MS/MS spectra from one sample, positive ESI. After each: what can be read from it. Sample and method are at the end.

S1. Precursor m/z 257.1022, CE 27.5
over 50%: [225.0756 [C11H13O5+ (CH4O lost)] 197.0808 [C10H13O4+ (C2H4O2 lost)] 193.0496 [C10H9O4+ (C2H8O2 lost)] 165.0547 [C9H9O3+ (C3H8O3 lost)] 137.0598 [C8H9O2+ (C4H8O4 lost)] 109.0652 [C7H9O+ (C5H8O5 lost)]]
10 to 50%: [257.0985 169.0496 121.0650 [C8H9O+ (C4H8O5 lost)] 91.0547 [C7H7+ (C5H10O6 lost)]]
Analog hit: 1-(2-hydroxy-4,6-dimethoxyphenyl)-2-methoxyethan-1-one | COCC(=O)c1c(O)cc(OC)cc1OC | [M+H]+ | delta +30.0106 | +CH2O. Likely C12H16O6, observed as [M+H]+. The link is tentative.

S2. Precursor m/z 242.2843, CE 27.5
over 50%: [242.2842 [C16H36N+ (precursor)]]
10 to 50%: [186.2217 [C12H28N+ (C4H8 lost)] 142.1591 [C9H20N+ (C7H16 lost)] 100.1126 [C6H14N+ (C10H22 lost)]]
up to 10%: [184.2063 [C12H26N+ (C4H10 lost)] 130.1592 [C8H20N+ (C8H16 lost)] 58.0660 57.0707]
Putatively Tetrabutylammonium (C16H36N, [M]+): C(C)CC[N+](CCCC)(CCCC)CCCC.

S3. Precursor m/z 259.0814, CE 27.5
over 50%: [85.0290 [C4H5O2+ (C7H10O5 lost)] 81.0342 [C5H5O+ (C6H10O6 lost)] 69.0343 [C4H5O+ (C7H10O6 lost)]]
10 to 50%: [259.0807 [C11H15O7+ (precursor)] 127.0391 [C6H7O3+ (C5H8O4 lost)] 115.0393 [C5H7O3+ (C6H8O4 lost)] 109.0288 [C6H5O2+ (C5H10O5 lost)] 99.0446 [C5H7O2+ (C6H8O5 lost)] 97.0289 [C5H5O2+ (C6H10O5 lost)] 87.0447 [C4H7O2+ (C7H8O5 lost)]]
Composition C11H15O7+; not identified further. Estimated probability 0.98.

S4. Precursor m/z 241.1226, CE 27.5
over 50%: [241.1222 [C16H17O2+ (precursor)]]
10 to 50%: [226.0988 [C15H14O2+•] 211.0754 [C14H11O2+ (C2H6 lost)] 210.1038 [C15H14O+•] 209.0961 [C15H13O+ (CH4O lost)] 194.0727 [C14H10O+•]]
up to 10%: [195.0805 [C14H11O+ (C2H6O lost)] 183.0806 [C13H11O+ (C3H6O lost)] 181.1011 [C14H13+ (C2H4O2 lost)] 166.0777 [C13H10+•]]
Composition C16H17O2+; not identified further. Estimated probability 1.00.

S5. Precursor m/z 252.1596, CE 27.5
over 50%: [252.1595 [C14H22NO3+ (precursor)]]
10 to 50%: [206.1540 [C13H20NO+ (CH2O2 lost)]]
up to 10%: [234.1487 [C14H20NO2+ (H2O lost)] 224.1280 [C12H18NO3+ (C2H4 lost)] 178.1225 [C11H16NO+ (C3H6O2 lost)] 137.1200 136.1121 [C9H14N+ (C5H8O3 lost)] 122.0967 [C8H12N+ (C6H10O3 lost)] 108.0811 [C7H10N+ (C7H12O3 lost)] 98.9847]
C14H22NO3+; most likely C14H21NO3 as [M+H]+. No structure assigned. Estimated probability 0.79.
Ranked candidates for C14H21NO3 [M+H]+: O=C(O)C1(CC2=CCCN3CCCC23)CCCO1 (in silico): 10%; O=C(O)CCCC(=O)C1CCC2CCCC=C2N1: 5%; none of these: 85%

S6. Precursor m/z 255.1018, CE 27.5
over 50%: [255.1016 [C16H15O3+ (precursor)]]
10 to 50%: [227.1068 [C15H15O2+ (CO lost)] 212.0833 [C14H12O2+•] 195.0805 [C14H11O+ (C2H4O2 lost)]]
up to 10%: [209.0965 [C15H13O+ (CH2O2 lost)] 197.0596 [C13H9O2+ (C3H6O lost)] 196.0884 [C14H12O+•] 194.0726 [C14H10O+•] 184.0883 [C13H12O+•] 167.0856 [C13H11+ (C3H4O3 lost)]]
Composition C16H15O3+; not identified further. Estimated probability 1.00.

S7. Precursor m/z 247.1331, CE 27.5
over 50%: [83.0498 [C5H7O+ (C10H12O2 lost)] 55.0551 [C4H7+ (C11H12O3 lost)]]
10 to 50%: [147.0804 [C10H11O+ (C5H8O2 lost)] 104.9927]
up to 10%: [119.0858 [C9H11+ (C6H8O3 lost)]]
Composition C15H19O3+; not identified further. Estimated probability 1.00.
Ranked candidates for C15H20O4 [M+H-H2O]+: CC=C(C)C(=O)OCC(C)(O)c1ccc(C)cc1O: 10%; none of these: 90%

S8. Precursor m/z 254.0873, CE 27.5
over 50%: [219.0500 [C8H11O7+ (H2O + NH3 lost)] 159.0289 [C6H7O5+ (C2H9NO3 lost)]]
10 to 50%: [236.1645 103.0395 [C4H7O3+ (C4H9NO5 lost)] 75.0448 [C3H7O2+ (C5H9NO6 lost)]]
up to 10%: [131.0343 [C5H7O4+ (C3H9NO4 lost)] 115.0069 71.0136 [C3H3O2+ (C5H13NO6 lost)] 61.0295]
C8H16NO8+; most likely C8H12O8 as [M+NH4]+. No structure assigned. Estimated probability 0.96.
Ranked candidates for C8H12O8 [M+NH4]+: COC(=O)C(O)C(O)(C(=O)OC)C(=O)OC (in silico): 13%; COC(=O)C(O)C(O)(CC(=O)O)C(=O)OC: 9%; none of these: 78%

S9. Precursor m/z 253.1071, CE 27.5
over 50%: [235.0963 [C13H15O4+ (H2O lost)] 181.0495 [C9H9O4+ (C4H8O lost)] 137.0597 [C8H9O2+ (C5H8O3 lost)] 98.9847]
10 to 50%: [163.0389 [C9H7O3+ (C4H10O2 lost)]]
up to 10%: [191.1067 [C12H15O2+ (CH2O3 lost)] 135.0443 [C8H7O2+ (C5H10O3 lost)] 91.0548 [C7H7+ (C6H10O5 lost)] 81.0706 [C6H9+ (C7H8O5 lost)] 79.0549 [C6H7+ (C7H10O5 lost)]]
C13H17O5+; most likely C13H16O5 as [M+H]+. No structure assigned. Estimated probability 0.93.

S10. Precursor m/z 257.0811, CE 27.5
over 50%: [257.0809 [C15H13O4+ (precursor)]]
10 to 50%: [229.0857 [C14H13O3+ (CO lost)] 229.0499 [C13H9O4+ (C2H4 lost)] 211.0755 [C14H11O2+ (CH2O2 lost)] 197.0598 [C13H9O2+ (C2H4O2 lost)] 169.0649 [C12H9O+ (C3H4O3 lost)] 141.0700 [C11H9+ (C4H4O4 lost)] 139.0391 [C7H7O3+ (C8H6O lost)]]
up to 10%: [183.0805 [C13H11O+ (C2H2O3 lost)] 168.0570 [C12H8O+•]]
Composition C15H13O4+; not identified further. Estimated probability 1.00.

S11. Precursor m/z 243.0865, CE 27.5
over 50%: [181.0496 [C9H9O4+ (C2H6O2 lost)] 155.0703 [C8H11O3+ (C3H4O3 lost)] 140.0468 [C7H8O3+•] 91.0548 [C7H7+ (C4H8O6 lost)]]
10 to 50%: [225.0753 [C11H13O5+ (H2O lost)] 207.0653 [C11H11O4+ (2 H2O lost)] 193.0497 [C10H9O4+ (CH6O2 lost)] 165.0549 [C9H9O3+ (C2H6O3 lost)] 137.0597 [C8H9O2+ (C3H6O4 lost)] 105.0339 [C7H5O+ (C4H10O5 lost)]]
C11H15O6+; most likely C11H14O6 as [M+H]+. No structure assigned. Estimated probability 0.99.
Ranked candidates for C11H14O6 [M+H]+: 2,3-dihydroxy-1-(4-hydroxy-3,5-dimethoxyphenyl)propan-1-one, COc1cc(C(=O)C(O)CO)cc(OC)c1O: 48%; methyl 2-hydroxy-2-(4-hydroxy-3,5-dimethoxyphenyl)acetate, COC(=O)C(O)c1cc(OC)c(O)c(OC)c1: 3%; 3,3-dihydroxy-1-(4-hydroxy-3,5-dimethoxyphenyl)propan-1-one, COc1cc(C(=O)CC(O)O)cc(OC)c1O: 3%; none of these: 46%

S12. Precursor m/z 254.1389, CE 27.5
over 50%: [236.1644 195.0652 [C10H11O4+ (C3H9N lost)] 153.0547 [C8H9O3+ (C5H11NO lost)] 149.0598 [C9H9O2+ (C4H11NO2 lost)] 60.0816 [C3H10N+ (C10H10O4 lost)]]
10 to 50%: [254.1401 [C13H20NO4+ (precursor)] 195.1129 180.1383 [C11H18NO+ (C2H2O3 lost)] 125.0599 [C7H9O2+ (C6H11NO2 lost)] 110.0716]
Composition C13H20NO4+; not identified further. Estimated probability 1.00.

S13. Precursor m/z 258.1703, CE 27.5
over 50%: [258.1700 [C13H24NO4+ (precursor)]]
10 to 50%: [222.1489 [C13H20NO2+ (2 H2O lost)] 137.0961 [C9H13O+ (C4H11NO3 lost)] 109.1016 [C8H13+ (C5H11NO4 lost)] 98.0605 [C5H8NO+ (C8H16O3 lost)] 87.0447 [C4H7O2+ (C9H17NO2 lost)]]
up to 10%: [154.1225 [C9H16NO+ (C4H8O3 lost)] 86.0607 [C4H8NO+ (C9H16O3 lost)] 70.0660 [C4H8N+ (C9H16O4 lost)] 67.0551 [C5H7+ (C8H17NO4 lost)]]
C13H24NO4+; most likely C13H23NO4 as [M+H]+. No structure assigned. Estimated probability 0.72.

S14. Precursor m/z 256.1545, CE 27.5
over 50%: [256.1540 [C13H22NO4+ (precursor)]]
10 to 50%: [152.1070 [C9H14NO+ (C4H8O3 lost)] 124.1123 [C8H14N+ (C5H8O4 lost)] 116.9862 98.9758 87.0447 [C4H7O2+ (C9H15NO2 lost)]]
up to 10%: [238.1437 [C13H20NO3+ (H2O lost)] 182.1177 [C10H16NO2+ (C3H6O2 lost)] 170.1176 [C9H16NO2+ (C4H6O2 lost)] 96.0813 [C6H10N+ (C7H12O4 lost)]]
Composition C13H22NO4+; not identified further. Estimated probability 0.95.

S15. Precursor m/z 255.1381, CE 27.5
over 50%: [255.1381 [C17H19O2+ (precursor)] 91.0548 [C7H7+ (C10H12O2 lost)]]
10 to 50%: [240.1145 [C16H16O2+•] 237.1275 [C17H17O+ (H2O lost)] 225.1270 [C16H17O+ (CH2O lost)] 163.0753 [C10H11O2+ (C7H8 lost)] 151.0753 [C9H11O2+ (C8H8 lost)] 137.0598 [C8H9O2+ (C9H10 lost)] 105.0703 [C8H9+ (C9H10O2 lost)] 98.9846]
Composition C17H19O2+; not identified further. Estimated probability 1.00.

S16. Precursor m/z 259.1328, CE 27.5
over 50%: [259.1329 [C16H19O3+ (precursor)] 165.0911 [C10H13O2+ (C6H6O lost)] 121.0650 [C8H9O+ (C8H10O2 lost)]]
10 to 50%: [163.0390 107.0496 [C7H7O+ (C9H12O2 lost)] 105.0703 103.0546 [C8H7+ (C8H12O3 lost)] 93.0704 [C7H9+ (C9H10O3 lost)] 79.0549 [C6H7+ (C10H12O3 lost)]]
up to 10%: [91.0547 [C7H7+ (C9H12O3 lost)]]
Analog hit: Batatasin V | COc1cc(CCc2ccccc2O)cc(OC)c1OC | [M+H]+ | delta -30.0106 | -CH2O. Likely C16H18O3, observed as [M+H]+. The link is tentative.

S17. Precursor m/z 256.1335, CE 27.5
over 50%: [256.1333 [C16H18NO2+ (precursor)] 210.1278 [C15H16N+ (CH2O2 lost)]]
10 to 50%: [167.0731 [C12H9N+•]]
up to 10%: [238.1225 [C16H16NO+ (H2O lost)] 228.1374 [C15H18NO+ (CO lost)] 213.0781 [C13H11NO2+•] 185.0832 168.0807 [C12H10N+ (C4H8O2 lost)] 60.0816 [C3H10N+ (C13H8O2 lost)] 57.0707 [C4H9+ (C12H9NO2 lost)]]
C16H18NO2+; most likely C16H17NO2 as [M+H]+. No structure assigned. Estimated probability 0.92.
Ranked candidates for C16H17NO2 [M+H]+: 3-[4-(2-methylpropyl)phenyl]pyridine-2-carboxylic acid, CC(C)Cc1ccc(-c2cccnc2C(=O)O)cc1: 7%; 6-(4-butylphenyl)pyridine-2-carboxylic acid, CCCCc1ccc(-c2cccc(C(=O)O)n2)cc1: 7%; 3-(4-butylphenyl)pyridine-2-carboxylic acid, CCCCc1ccc(-c2cccnc2C(=O)O)cc1: 5%; 5-(4-butylphenyl)pyridine-2-carboxylic acid, CCCCc1ccc(-c2ccc(C(=O)O)nc2)cc1: 3%; none of these: 78%

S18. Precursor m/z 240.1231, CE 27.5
over 50%: [98.0606 [C5H8NO+ (C7H10O3 lost)]]
10 to 50%: [240.1232 [C12H18NO4+ (precursor)] 222.1126 [C12H16NO3+ (H2O lost)] 208.1333 194.1176 [C11H16NO2+ (CH2O2 lost)] 111.0808 [C7H11O+ (C5H7NO3 lost)] 85.0655 [C5H9O+ (C7H9NO3 lost)] 69.0343 [C4H5O+ (C8H13NO3 lost)]]
up to 10%: [135.1044 55.0551 [C4H7+ (C8H11NO4 lost)]]
Composition C12H18NO4+; not identified further. Estimated probability 0.97.

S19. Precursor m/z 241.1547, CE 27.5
over 50%: [241.1546 [C12H21N2O3+ (precursor)] 104.1074 [C5H14NO+ (C7H7NO2 lost)]]
10 to 50%: [58.0660 [C3H8N+ (C9H13NO3 lost)]]
up to 10%: [84.0814 [C5H10N+ (C7H11NO3 lost)]]
Composition C12H21N2O3+; not identified further. Estimated probability 0.97.

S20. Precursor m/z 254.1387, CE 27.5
over 50%: [254.1386 [C13H20NO4+ (precursor)]]
10 to 50%: [150.0914 [C9H12NO+ (C4H8O3 lost)] 133.0649 [C9H9O+ (C4H11NO3 lost)] 124.0759 [C7H10NO+ (C6H10O3 lost)] 98.0605 [C5H8NO+ (C8H12O3 lost)] 95.0861 [C7H11+ (C6H9NO4 lost)] 87.0446 [C4H7O2+ (C9H13NO2 lost)] 86.0607 [C4H8NO+ (C9H12O3 lost)]]
up to 10%: [105.0703 [C8H9+ (C5H11NO4 lost)] 70.0659 [C4H8N+ (C9H12O4 lost)]]
C13H20NO4+; most likely C13H19NO4 as [M+H]+. No structure assigned. Estimated probability 0.84.
Ranked candidates for C13H19NO4 [M+H]+: CC1=CC(=CCCCNCCCC(=O)O)OC1=O (in silico): 15%; 4-[(2-hydroxy-3-phenoxypropyl)amino]butanoic acid, O=C(O)CCCNCC(O)COc1ccccc1: 8%; none of these: 77%

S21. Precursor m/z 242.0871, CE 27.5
over 50%: [189.0394 [C7H9O6+ (2 H2O + NH3 lost)]]
10 to 50%: [219.0176 191.0228 173.0122 161.0445 [C6H9O5+ (CH7NO3 lost)] 157.0132 [C6H5O5+ (CH11NO3 lost)] 129.0183 [C5H5O4+ (C2H11NO4 lost)] 115.0393 [C5H7O3+ (C2H9NO5 lost)] 101.0237 [C4H5O3+ (C3H11NO5 lost)] 56.9657]
C7H16NO8+; most likely C7H12O8 as [M+NH4]+. No structure assigned. Estimated probability 0.93.

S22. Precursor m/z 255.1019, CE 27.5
over 50%: [255.1019 [C16H15O3+ (precursor)]]
10 to 50%: [212.0834 [C14H12O2+•] 197.0600 [C13H9O2+ (C3H6O lost)] 195.0808 [C14H11O+ (C2H4O2 lost)]]
up to 10%: [240.0788 [C15H12O3+•] 227.1070 [C15H15O2+ (CO lost)] 223.0757 [C15H11O2+ (CH4O lost)] 213.0909 [C14H13O2+ (C2H2O lost)] 196.0881 [C14H12O+•] 167.0858 [C13H11+ (C3H4O3 lost)]]
Composition C16H15O3+; not identified further. Class: Phenanthrenes and derivatives. Estimated probability 1.00.

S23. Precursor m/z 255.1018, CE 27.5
over 50%: [255.1015 [C16H15O3+ (precursor)]]
10 to 50%: [240.0780 [C15H12O3+•] 237.0908 [C16H13O2+ (H2O lost)] 227.1067 [C15H15O2+ (CO lost)] 212.0831 [C14H12O2+•] 209.0961 [C15H13O+ (CH2O2 lost)] 194.0727 [C14H10O+•]]
up to 10%: [197.0597 171.0805 69.0343]
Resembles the [M+H]+ spectrum of 1,6-Dihydroxy-3,8-dimethylxanthone (Cc1cc(O)c2c(=O)c3c(C)cc(O)cc3oc2c1, m/z 257.0808); the precursor differs by +CH2 -O. So [M+H]+ of C16H14O3. Treat the relationship as a lead only.

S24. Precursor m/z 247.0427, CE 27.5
over 50%: [247.0427 [C7H12NaO8+ (precursor)]]
10 to 50%: [229.0320 [C7H10NaO7+ (H2O lost)]]
up to 10%: [219.0553 187.0084 167.0317 [C6H8NaO4+ (CH4O4 lost)] 133.0346 119.0192 101.0089]
C7H12NaO8+; most likely C7H12O8 as [M+Na]+. No structure assigned. Estimated probability 0.95.
Ranked candidates for C7H12O8 [M+Na]+: 2,3-dihydroxy-3-(3,4,5-trihydroxyoxolan-2-yl)propanoic acid, O=C(O)C(O)C(O)C1OC(O)C(O)C1O: 11%; 2,3,4,5,6-pentahydroxy-7-oxoheptanoic acid, O=CC(O)C(O)C(O)C(O)C(O)C(=O)O: 9%; 2,3,4,5-tetrahydroxyheptanedioic acid, O=C(O)CC(O)C(O)C(O)C(O)C(=O)O: 6%; none of these: 74%

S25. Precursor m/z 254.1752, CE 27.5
over 50%: [254.1765 [C14H24NO3+ (precursor)] 236.1645 [C14H22NO2+ (H2O lost)]]
10 to 50%: [195.1129]
up to 10%: [180.1382 [C11H18NO+ (C3H6O2 lost)] 167.1180 162.1278 [C11H16N+ (C3H8O3 lost)] 148.1120 [C10H14N+ (C4H10O3 lost)] 125.0712 122.0966 [C8H12N+ (C6H12O3 lost)] 70.0659 [C4H8N+ (C10H16O3 lost)]]
C14H24NO3+; most likely C14H23NO3 as [M+H]+. No structure assigned. Estimated probability 0.96.

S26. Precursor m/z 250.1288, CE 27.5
over 50%: [88.0763 [C4H10NO+ (C6H10O5 lost)]]
10 to 50%: [85.0291 [C4H5O2+ (C6H15NO4 lost)]]
up to 10%: [98.9847]
C10H20NO6+; most likely C10H19NO6 as [M+H]+. No structure assigned. Estimated probability 0.95.
Ranked candidates for C10H19NO6 [M+H]+: 2-(hydroxymethyl)-6-morpholin-4-yloxane-3,4,5-triol, OCC1OC(N2CCOCC2)C(O)C(O)C1O: 9%; N-[3,4,5-trihydroxy-6-(hydroxymethyl)oxan-2-yl]butanamide, CCCC(=O)NC1OC(CO)C(O)C(O)C1O: 3%; none of these: 88%

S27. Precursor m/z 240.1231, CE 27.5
over 50%: [240.1230 [C12H18NO4+ (precursor)]]
10 to 50%: [222.1126 [C12H16NO3+ (H2O lost)] 196.0969 [C10H14NO3+ (C2H4O lost)] 178.0863 [C10H12NO2+ (C2H6O2 lost)] 146.0601 [C9H8NO+ (C3H10O3 lost)]]
up to 10%: [208.0969 [C11H14NO3+ (CH4O lost)] 164.0708 [C9H10NO2+ (C3H8O2 lost)] 118.0655 [C8H8N+ (C4H10O4 lost)] 85.0291 [C4H5O2+ (C8H13NO2 lost)] 56.9657]
C12H18NO4+; most likely C12H17NO4 as [M+H]+. No structure assigned. Estimated probability 0.72.

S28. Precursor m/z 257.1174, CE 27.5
over 50%: [257.1171 [C16H17O3+ (precursor)] 213.0909 [C14H13O2+ (C2H4O lost)]]
10 to 50%: [239.1066 [C16H15O2+ (H2O lost)] 131.0492 [C9H7O+ (C7H10O2 lost)]]
up to 10%: [173.0597 [C11H9O2+ (C5H8O lost)] 129.0700 [C10H9+ (C6H8O3 lost)] 116.9863 98.9758]
Composition C16H17O3+; not identified further. Estimated probability 1.00.

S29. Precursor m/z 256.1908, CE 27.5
over 50%: [256.1907 [C14H26NO3+ (precursor)]]
10 to 50%: [238.1801 [C14H24NO2+ (H2O lost)] 164.1435 [C11H18N+ (C3H8O3 lost)]]
up to 10%: [138.1278 [C9H16N+ (C5H10O3 lost)] 98.0968 [C6H12N+ (C8H14O3 lost)]]
C14H26NO3+; most likely C14H25NO3 as [M+H]+. No structure assigned. Estimated probability 0.98.

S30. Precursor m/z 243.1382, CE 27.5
over 50%: [91.0548 [C7H7+ (C9H12O2 lost)]]
10 to 50%: [243.1387 [C16H19O2+ (precursor)] 225.1273 [C16H17O+ (H2O lost)] 197.1325 [C15H17+ (CH2O2 lost)] 155.0855 [C12H11+ (C4H8O2 lost)] 141.0700 [C11H9+ (C5H10O2 lost)] 131.0857 [C10H11+ (C6H8O2 lost)] 105.0703 [C8H9+ (C8H10O2 lost)]]
up to 10%: [215.1431 [C15H19O+ (CO lost)] 143.0857 [C11H11+ (C5H8O2 lost)]]
Composition C16H19O2+; not identified further. Estimated probability 1.00.

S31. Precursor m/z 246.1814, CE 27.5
over 50%: [246.1812 [C11H24N3O3+ (precursor)] 100.0762 [C5H10NO+ (C6H14N2O2 lost)]]
10 to 50%: [117.1026 [C5H13N2O+ (C6H11NO2 lost)] 58.0660 [C3H8N+ (C8H16N2O3 lost)]]
up to 10%: [118.0867 [C5H12NO2+ (C6H12N2O lost)] 84.0814 [C5H10N+ (C6H14N2O3 lost)] 82.0657 [C5H8N+ (C6H16N2O3 lost)] 70.0661 [C4H8N+ (C7H16N2O3 lost)] 60.0816 [C3H10N+ (C8H14N2O3 lost)]]
Composition C11H24N3O3+; not identified further. Class: Carboxylic acids and derivatives. Estimated probability 1.00.
Ranked candidates for C11H24N3O3 [M]+: C[N+](C)(C)CC(=O)NCCCCC(N)C(=O)O: 22%; C[N+](C)(C)CC(=O)NC(CCCCN)C(=O)O (in silico): 12%; none of these: 66%

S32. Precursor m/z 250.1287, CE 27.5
over 50%: [88.0763 [C4H10NO+ (C6H10O5 lost)]]
10 to 50%: [85.0291 [C4H5O2+ (C6H15NO4 lost)]]
up to 10%: [98.9847]
C10H20NO6+; most likely C10H19NO6 as [M+H]+. No structure assigned. Estimated probability 0.94.
Ranked candidates for C10H19NO6 [M+H]+: 2-(hydroxymethyl)-6-morpholin-4-yloxane-3,4,5-triol, OCC1OC(N2CCOCC2)C(O)C(O)C1O: 9%; N-[3,4,5-trihydroxy-6-(hydroxymethyl)oxan-2-yl]butanamide, CCCC(=O)NC1OC(CO)C(O)C(O)C1O: 3%; none of these: 88%

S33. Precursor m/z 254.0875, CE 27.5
over 50%: [219.0500 [C8H11O7+ (H2O + NH3 lost)] 159.0289 [C6H7O5+ (C2H9NO3 lost)]]
10 to 50%: [157.0495 [C7H9O4+ (CH7NO4 lost)] 145.0497 [C6H9O4+ (C2H7NO4 lost)] 131.0341 [C5H7O4+ (C3H9NO4 lost)] 123.0555 116.9863 98.9758 71.0136 [C3H3O2+ (C5H13NO6 lost)] 56.9657]
C8H16NO8+; most likely C8H12O8 as [M+NH4]+. No structure assigned. Estimated probability 0.94.

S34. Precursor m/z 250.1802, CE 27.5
over 50%: [250.1803 [C15H24NO2+ (precursor)]]
10 to 50%: [232.1696 [C15H22NO+ (H2O lost)] 164.1436 [C11H18N+ (C4H6O2 lost)]]
up to 10%: [204.1387 [C13H18NO+ (C2H6O lost)] 152.0568 108.0811 [C7H10N+ (C8H14O2 lost)] 98.9847 81.0705 [C6H9+ (C9H15NO2 lost)] 80.0502 [C5H6N+ (C10H18O2 lost)] 79.0551 [C6H7+ (C9H17NO2 lost)]]
C15H24NO2+; most likely C15H23NO2 as [M+H]+. No structure assigned. Estimated probability 0.93.

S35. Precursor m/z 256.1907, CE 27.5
over 50%: [256.1906 [C14H26NO3+ (precursor)]]
10 to 50%: [238.1801 [C14H24NO2+ (H2O lost)] 164.1435 [C11H18N+ (C3H8O3 lost)]]
up to 10%: [210.1484 [C12H20NO2+ (C2H6O lost)] 138.1276 [C9H16N+ (C5H10O3 lost)] 98.9757]
C14H26NO3+; most likely C14H25NO3 as [M+H]+. No structure assigned. Estimated probability 0.98.

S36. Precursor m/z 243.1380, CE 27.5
over 50%: [105.0703 [C8H9+ (C8H10O2 lost)]]
10 to 50%: [243.1381 [C16H19O2+ (precursor)]]
up to 10%: [165.0912 [C10H13O2+ (C6H6 lost)] 151.0756 [C9H11O2+ (C7H8 lost)] 91.0549 [C7H7+ (C9H12O2 lost)] 79.0550 [C6H7+ (C10H12O2 lost)]]
Composition C16H19O2+; not identified further. Estimated probability 1.00.

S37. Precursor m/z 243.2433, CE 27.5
over 50%: [243.2432 [C14H31N2O+ (precursor)] 226.2165 [C14H28NO+ (NH3 lost)] 72.0815 [C4H10N+ (C10H21NO lost)]]
10 to 50%: [155.1431 [C10H19O+ (C4H12N2 lost)] 95.0861 [C7H11+ (C7H20N2O lost)] 71.0863 [C5H11+ (C9H20N2O lost)] 57.0708 [C4H9+ (C10H22N2O lost)]]
up to 10%: [172.1698 [C10H22NO+ (C4H9N lost)] 85.1019 [C6H13+ (C8H18N2O lost)] 81.0706 [C6H9+ (C8H22N2O lost)]]
C14H31N2O+; most likely C14H30N2O as [M+H]+. No structure assigned. Estimated probability 0.99.
Ranked candidates for C14H30N2O [M+H]+: N-(4-aminobutyl)decanamide, CCCCCCCCCC(=O)NCCCCN (in silico): 12%; none of these: 88%

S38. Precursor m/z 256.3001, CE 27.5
over 50%: [256.3000 [C17H38N+ (precursor)]]
10 to 50%: [60.0817 [C3H10N+ (C14H28 lost)]]
up to 10%: [232.9660 134.9966 116.9861 98.9759 80.9484 71.0862 [C5H11+ (C12H27N lost)] 58.0661 [C3H8N+ (C14H30 lost)] 57.0707 [C4H9+ (C13H29N lost)]]
Composition C17H38N+; not identified further. Class: Organonitrogen compounds. Estimated probability 0.99.

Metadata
Species named by the depositors: Stemona japonica
MS platform: Q Exactive
Study: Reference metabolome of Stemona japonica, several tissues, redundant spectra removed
